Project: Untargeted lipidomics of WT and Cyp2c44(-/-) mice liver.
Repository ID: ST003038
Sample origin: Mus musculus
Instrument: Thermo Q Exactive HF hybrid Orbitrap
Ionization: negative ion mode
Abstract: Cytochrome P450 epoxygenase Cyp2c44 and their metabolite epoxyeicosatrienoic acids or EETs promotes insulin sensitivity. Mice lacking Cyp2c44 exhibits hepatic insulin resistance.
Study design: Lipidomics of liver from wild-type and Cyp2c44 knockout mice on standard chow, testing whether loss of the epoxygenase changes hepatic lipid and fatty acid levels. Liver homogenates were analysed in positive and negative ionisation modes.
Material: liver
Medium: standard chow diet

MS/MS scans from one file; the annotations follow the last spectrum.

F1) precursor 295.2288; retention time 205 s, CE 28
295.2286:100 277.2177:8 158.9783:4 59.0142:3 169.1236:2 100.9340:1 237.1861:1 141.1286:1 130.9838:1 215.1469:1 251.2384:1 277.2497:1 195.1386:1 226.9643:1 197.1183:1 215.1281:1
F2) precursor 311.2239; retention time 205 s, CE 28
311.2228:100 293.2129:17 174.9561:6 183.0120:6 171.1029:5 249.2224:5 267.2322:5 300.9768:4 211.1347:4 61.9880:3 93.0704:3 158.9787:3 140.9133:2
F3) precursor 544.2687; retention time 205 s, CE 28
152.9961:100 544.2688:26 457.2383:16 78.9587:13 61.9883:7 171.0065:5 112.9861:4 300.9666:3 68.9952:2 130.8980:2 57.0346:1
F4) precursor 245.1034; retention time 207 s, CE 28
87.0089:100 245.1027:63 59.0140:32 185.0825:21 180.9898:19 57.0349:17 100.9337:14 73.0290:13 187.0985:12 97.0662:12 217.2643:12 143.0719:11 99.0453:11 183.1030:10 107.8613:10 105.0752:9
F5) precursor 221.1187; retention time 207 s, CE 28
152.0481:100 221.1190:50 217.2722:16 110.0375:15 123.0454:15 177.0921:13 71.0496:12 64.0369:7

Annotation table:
F1 (295.2288): Composition C18H31O3-; not identified further. Class: Fatty Acyls. (p = 1.00).
Peaks:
- 59.0142 C2H3O2-
- 141.1286 C9H17O- (C9H14O2 lost)
- 169.1236 C10H17O2- (C8H14O lost)
- 195.1386 C12H19O2- (C6H12O lost)
- 197.1183 C11H17O3- (C7H14 lost)
- 237.1861 C15H25O2- (C3H6O lost)
- 251.2384 C17H31O- (CO2 lost)
- 277.2177 C18H29O2- (H2O lost)
- 295.2286 C18H31O3- precursor
F2 (311.2239): Composition C18H31O4-; not identified further. Class: Fatty Acyls. (p = 0.99).
Peaks:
- 93.0704 C7H9-
- 171.1029 C9H15O3- (C9H16O lost)
- 211.1347 C12H19O3- (C6H12O lost)
- 249.2224 C17H29O- (CH2O3 lost)
- 267.2322 C17H31O2- (CO2 lost)
- 293.2129 C18H29O3- (H2O lost)
- 311.2228 C18H31O4- precursor
F3 (544.2687): Composition C26H43NO9P-; not identified further. Class: Glycerophospholipids. (p = 1.00).
Peaks:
- 78.9587 O3P-
- 152.9961 C3H6O5P-
- 171.0065 C3H8O6P-
- 457.2383 C23H38O7P- (C3H5NO2 lost)
- 544.2688 C26H43NO9P- precursor
F4 (245.1034): Composition C11H17O6-; not identified further.
Peaks:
- 57.0349 C3H5O- (C8H12O5 lost)
- 59.0140 C2H3O2- (C9H14O4 lost)
- 73.0290 C3H5O2- (C8H12O4 lost)
- 87.0089 C3H3O3- (C8H14O3 lost)
- 97.0662 C6H9O- (C5H8O5 lost)
- 99.0453 C5H7O2- (C6H10O4 lost)
- 143.0719 C7H11O3- (C4H6O3 lost)
- 183.1030 C10H15O3- (CH2O3 lost)
- 185.0825 C9H13O4- (C2H4O2 lost)
- 187.0985 C9H15O4- (C2H2O2 lost)
- 245.1027 C11H17O6- precursor
F5 (221.1187): Composition C13H17O3-; not identified further. (p = 0.99).
Peaks:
- 71.0496 C4H7O- (C9H10O2 lost)
- 110.0375 C6H6O2-•
- 123.0454 C7H7O2- (C6H10O lost)
- 152.0481 C8H8O3-•
- 177.0921 C11H13O2- (C2H4O lost)
- 221.1190 C13H17O3- precursor
